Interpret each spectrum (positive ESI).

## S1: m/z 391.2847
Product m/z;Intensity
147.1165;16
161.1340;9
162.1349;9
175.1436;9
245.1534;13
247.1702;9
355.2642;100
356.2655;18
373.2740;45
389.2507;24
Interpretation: Composition C24H39O4+; not identified further. Class: Steroids and steroid derivatives. Eluted at 271 s.
Peak formulas, by exact mass: 147.1165: C11H15+; 245.1534: C16H21O2+ (C8H18O2 lost); 247.1702: C16H23O2+ (C8H16O2 lost); 355.2642: C24H35O2+ (2 H2O lost); 373.2740: C24H37O3+ (H2O lost)

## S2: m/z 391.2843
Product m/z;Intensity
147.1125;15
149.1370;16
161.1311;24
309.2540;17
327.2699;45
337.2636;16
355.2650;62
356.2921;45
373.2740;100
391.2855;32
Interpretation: Composition C24H39O4+; not identified further. Eluted at 286 s.
Candidates for C24H38O4 [M+H]+, with the chance of each: 12-Ketolithocholic acid, CC(CCC(=O)O)C1CCC2C3CCC4CC(O)CCC4(C)C3CC(=O)C12C 0.07; CC(CCC(=O)O)C1CCC2C3CCC4CCCCC4(C)C3C(=O)C(O)C12C 0.04; 3a,7k-chenodeoxy-cholic-acid, CC(CCC(=O)O)C1CCC2C3C(=O)CC4CC(O)CCC4(C)C3CCC12C 0.04; something else 0.85
Peak formulas, by exact mass: 327.2699: C23H35O+ (CH2O2 + H2O lost); 355.2650: C24H35O2+ (2 H2O lost); 373.2740: C24H37O3+ (H2O lost); 391.2855: precursor

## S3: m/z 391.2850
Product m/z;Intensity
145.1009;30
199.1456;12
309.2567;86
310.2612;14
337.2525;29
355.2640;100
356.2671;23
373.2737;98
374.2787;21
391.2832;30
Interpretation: Level 3: C24H38O4 | [M+H]+ | 12-Ketolithocholic acid or isomer | CC(CCC(=O)O)C1CCC2C3CCC4CC(O)CCC4(C)C3CC(=O)C12C. Eluted at 296 s.
Peak formulas, by exact mass: 145.1009: C11H13+; 309.2567: C23H33+ (CH6O4 lost); 337.2525: C24H33O+ (3 H2O lost); 355.2640: C24H35O2+ (2 H2O lost); 373.2737: C24H37O3+ (H2O lost); 391.2832: precursor

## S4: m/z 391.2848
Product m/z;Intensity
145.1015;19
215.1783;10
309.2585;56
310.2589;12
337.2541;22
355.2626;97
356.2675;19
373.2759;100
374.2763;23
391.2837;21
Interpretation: Tentative: 12-Ketolithocholic acid (C24H38O4, [M+H]+), CC(CCC(=O)O)C1CCC2C3CCC4CC(O)CCC4(C)C3CC(=O)C12C, or a close isomer. Eluted at 297 s.
Peak formulas, by exact mass: 145.1015: C11H13+; 309.2585: C23H33+ (CH6O4 lost); 337.2541: C24H33O+ (3 H2O lost); 355.2626: C24H35O2+ (2 H2O lost); 373.2759: C24H37O3+ (H2O lost); 391.2837: precursor

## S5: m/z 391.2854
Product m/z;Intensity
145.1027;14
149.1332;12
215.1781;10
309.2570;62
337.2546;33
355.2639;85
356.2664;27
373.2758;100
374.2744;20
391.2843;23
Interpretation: Formula C24H38O4, ion [M+H]+. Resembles 12-Ketolithocholic acid (CC(CCC(=O)O)C1CCC2C3CCC4CC(O)CCC4(C)C3CC(=O)C12C) but not peak for peak; possibly an isomer. Eluted at 298 s.
Peak formulas, by exact mass: 149.1332: C11H17+; 309.2570: C23H33+ (CH6O4 lost); 337.2546: C24H33O+ (3 H2O lost); 355.2639: C24H35O2+ (2 H2O lost); 373.2758: C24H37O3+ (H2O lost); 391.2843: precursor

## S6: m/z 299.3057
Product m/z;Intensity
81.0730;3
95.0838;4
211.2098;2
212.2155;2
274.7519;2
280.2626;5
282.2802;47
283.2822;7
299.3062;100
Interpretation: C18H39N2O+; most likely C18H38N2O as [M+H]+. No structure assigned. Eluted at 307 s.
Peak formulas, by exact mass: 282.2802: C18H36NO+ (NH3 lost); 299.3062: precursor

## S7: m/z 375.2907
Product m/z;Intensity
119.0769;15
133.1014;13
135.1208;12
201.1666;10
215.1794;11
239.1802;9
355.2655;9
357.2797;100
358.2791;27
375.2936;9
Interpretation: Composition C24H39O3+; not identified further. Eluted at 312 s.
Peak formulas, by exact mass: 133.1014: C10H13+; 215.1794: C16H23+ (C8H16O3 lost); 357.2797: C24H37O2+ (H2O lost); 375.2936: precursor

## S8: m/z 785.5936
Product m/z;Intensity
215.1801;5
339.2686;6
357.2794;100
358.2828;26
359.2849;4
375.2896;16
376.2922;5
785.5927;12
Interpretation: Composition C48H81O8+; not identified further. Eluted at 315 s.
Peak formulas, by exact mass: 215.1801: C16H23+; 339.2686: C24H35O+; 357.2794: C24H37O2+; 375.2896: C24H39O3+; 785.5927: precursor

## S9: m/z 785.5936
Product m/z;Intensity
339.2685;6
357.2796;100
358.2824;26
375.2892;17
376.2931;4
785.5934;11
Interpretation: Composition C48H81O8+; not identified further. Eluted at 316 s.
Peak formulas, by exact mass: 339.2685: C24H35O+; 357.2796: C24H37O2+; 375.2892: C24H39O3+; 785.5934: precursor

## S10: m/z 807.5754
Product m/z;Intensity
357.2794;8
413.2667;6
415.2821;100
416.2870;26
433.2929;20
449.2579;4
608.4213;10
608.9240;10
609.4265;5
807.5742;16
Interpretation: Composition C48H80NaO8+; not identified further. Eluted at 316 s.
Peak formulas, by exact mass: 357.2794: C24H37O2+; 413.2667: C24H38NaO4+; 415.2821: C24H40NaO4+; 433.2929: C24H42NaO5+; 807.5742: precursor

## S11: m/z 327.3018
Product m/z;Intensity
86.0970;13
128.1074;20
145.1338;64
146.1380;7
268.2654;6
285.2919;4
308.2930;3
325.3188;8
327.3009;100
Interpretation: C19H39N2O2+; most likely C19H38N2O2 as [M+H]+. No structure assigned. Eluted at 327 s.
Candidates for C19H38N2O2 [M+H]+, with the chance of each: CCCCCCCCCCCC(=O)NCCCCCNC(C)=O (in silico) 0.21; something else 0.79
Peak formulas, by exact mass: 86.0970: C5H12N+; 128.1074: C7H14NO+ (C12H25NO lost); 145.1338: C7H17N2O+ (C12H22O lost); 268.2654: C17H34NO+ (C2H5NO lost); 285.2919: C17H37N2O+ (C2H2O lost); 327.3009: precursor

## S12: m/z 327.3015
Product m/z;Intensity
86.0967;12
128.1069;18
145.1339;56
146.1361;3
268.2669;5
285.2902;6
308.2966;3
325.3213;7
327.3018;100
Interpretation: C19H39N2O2+; most likely C19H38N2O2 as [M+H]+. No structure assigned. Eluted at 329 s.
Candidates for C19H38N2O2 [M+H]+, with the chance of each: CCCCCCCCCCCC(=O)NCCCCCNC(C)=O (in silico) 0.21; something else 0.79
Peak formulas, by exact mass: 86.0967: C5H12N+; 128.1069: C7H14NO+ (C12H25NO lost); 145.1339: C7H17N2O+ (C12H22O lost); 285.2902: C17H37N2O+ (C2H2O lost); 327.3018: precursor

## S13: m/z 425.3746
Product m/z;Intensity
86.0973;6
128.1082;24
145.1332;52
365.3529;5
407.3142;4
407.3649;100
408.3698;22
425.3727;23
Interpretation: C25H49N2O3+; most likely C25H48N2O3 as [M+H]+. No structure assigned. Eluted at 329 s.
Peak formulas, by exact mass: 86.0973: C5H12N+; 128.1082: C7H14NO+; 145.1332: C7H17N2O+; 365.3529: C23H45N2O+ (C2H4O2 lost); 407.3649: C25H47N2O2+ (H2O lost); 425.3727: precursor

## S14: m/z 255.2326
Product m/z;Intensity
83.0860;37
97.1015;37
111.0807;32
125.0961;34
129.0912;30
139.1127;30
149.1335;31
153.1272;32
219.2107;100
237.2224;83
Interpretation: Composition C16H31O2+; not identified further. Eluted at 339 s.
Peak formulas, by exact mass: 83.0860: C6H11+ (C10H20O2 lost); 97.1015: C7H13+ (C9H18O2 lost); 111.0807: C7H11O+ (C9H20O lost); 125.0961: C8H13O+ (C8H18O lost); 129.0912: C7H13O2+ (C9H18 lost); 139.1127: C9H15O+ (C7H16O lost); 153.1272: C10H17O+ (C6H14O lost); 219.2107: C16H27+ (2 H2O lost); 237.2224: C16H29O+ (H2O lost)

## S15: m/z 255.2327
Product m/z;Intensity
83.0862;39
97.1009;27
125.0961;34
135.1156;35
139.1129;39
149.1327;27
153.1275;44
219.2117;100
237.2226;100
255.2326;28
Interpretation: Composition C16H31O2+; not identified further. Eluted at 340 s.
Peak formulas, by exact mass: 83.0862: C6H11+ (C10H20O2 lost); 97.1009: C7H13+ (C9H18O2 lost); 125.0961: C8H13O+ (C8H18O lost); 139.1129: C9H15O+ (C7H16O lost); 153.1275: C10H17O+ (C6H14O lost); 219.2117: C16H27+ (2 H2O lost); 237.2226: C16H29O+ (H2O lost); 255.2326: precursor

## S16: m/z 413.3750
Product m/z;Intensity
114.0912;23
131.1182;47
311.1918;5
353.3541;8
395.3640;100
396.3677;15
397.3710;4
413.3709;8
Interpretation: C24H49N2O3+; most likely C24H48N2O3 as [M+H]+. No structure assigned. Eluted at 341 s.
Candidates for C24H48N2O3 [M+H]+, with the chance of each: CCCCCCC(O)CCCCCCCCCCC(=O)NCCCCNC(C)=O (in silico) 0.17; something else 0.83
Peak formulas, by exact mass: 114.0912: C6H12NO+; 131.1182: C6H15N2O+; 353.3541: C22H45N2O+ (C2H4O2 lost); 395.3640: C24H47N2O2+ (H2O lost); 413.3709: precursor

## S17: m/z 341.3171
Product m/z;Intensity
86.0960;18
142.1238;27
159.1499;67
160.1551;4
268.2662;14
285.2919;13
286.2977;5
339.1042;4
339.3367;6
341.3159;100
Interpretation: C20H41N2O2+; most likely C20H40N2O2 as [M+H]+. No structure assigned. Eluted at 342 s.
Candidates for C20H40N2O2 [M+H]+, with the chance of each: CCCCCCCCCCCC(=O)NCCCCCNC(=O)CC (in silico) 0.13; something else 0.87
Peak formulas, by exact mass: 86.0960: C5H12N+; 142.1238: C8H16NO+ (C12H25NO lost); 159.1499: C8H19N2O+ (C12H22O lost); 285.2919: C17H37N2O+ (C3H4O lost); 341.3159: precursor

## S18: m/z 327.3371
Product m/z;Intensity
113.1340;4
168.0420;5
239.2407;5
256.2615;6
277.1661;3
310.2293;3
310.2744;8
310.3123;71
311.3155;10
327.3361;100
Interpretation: C20H43N2O+; most likely C20H42N2O as [M+H]+. No structure assigned. Eluted at 343 s.
Candidates for C20H42N2O [M+H]+, with the chance of each: N-(2-aminoethyl)octadecanamide, CCCCCCCCCCCCCCCCCC(=O)NCCN 0.15; palmitoylputrescine, CCCCCCCCCCCCCCCC(=O)NCCCCN 0.12; 4-amino-N-hexadecylbutanamide, CCCCCCCCCCCCCCCCNC(=O)CCCN 0.05; something else 0.68
Peak formulas, by exact mass: 310.3123: C20H40NO+ (NH3 lost); 327.3361: precursor

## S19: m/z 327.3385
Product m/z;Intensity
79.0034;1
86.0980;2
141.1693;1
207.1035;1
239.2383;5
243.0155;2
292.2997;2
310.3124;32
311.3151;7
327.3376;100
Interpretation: C20H43N2O+; most likely C20H42N2O as [M+H]+. No structure assigned. Eluted at 344 s.
Candidates for C20H42N2O [M+H]+, with the chance of each: N-(2-aminoethyl)octadecanamide, CCCCCCCCCCCCCCCCCC(=O)NCCN 0.14; palmitoylputrescine, CCCCCCCCCCCCCCCC(=O)NCCCCN 0.05; something else 0.81
Peak formulas, by exact mass: 239.2383: C16H31O+ (C4H12N2 lost); 292.2997: C20H38N+ (H2O + NH3 lost); 310.3124: C20H40NO+ (NH3 lost); 327.3376: precursor

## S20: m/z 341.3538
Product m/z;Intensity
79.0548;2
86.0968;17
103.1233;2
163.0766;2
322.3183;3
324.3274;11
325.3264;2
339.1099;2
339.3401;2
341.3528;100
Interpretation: C21H45N2O+; most likely C21H44N2O as [M+H]+. No structure assigned. Eluted at 347 s.
Peak formulas, by exact mass: 79.0548: C6H7+; 86.0968: C5H12N+; 103.1233: C5H15N2+; 324.3274: C21H42NO+ (NH3 lost); 341.3528: precursor

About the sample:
Organism or sample type: Homo sapiens
MS platform: impact
Method: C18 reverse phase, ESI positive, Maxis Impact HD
Clinical group: healthy
Material: feces
Extract: ethanol-water (9:1)
Time: day 2
Title: Malawi Legume Study
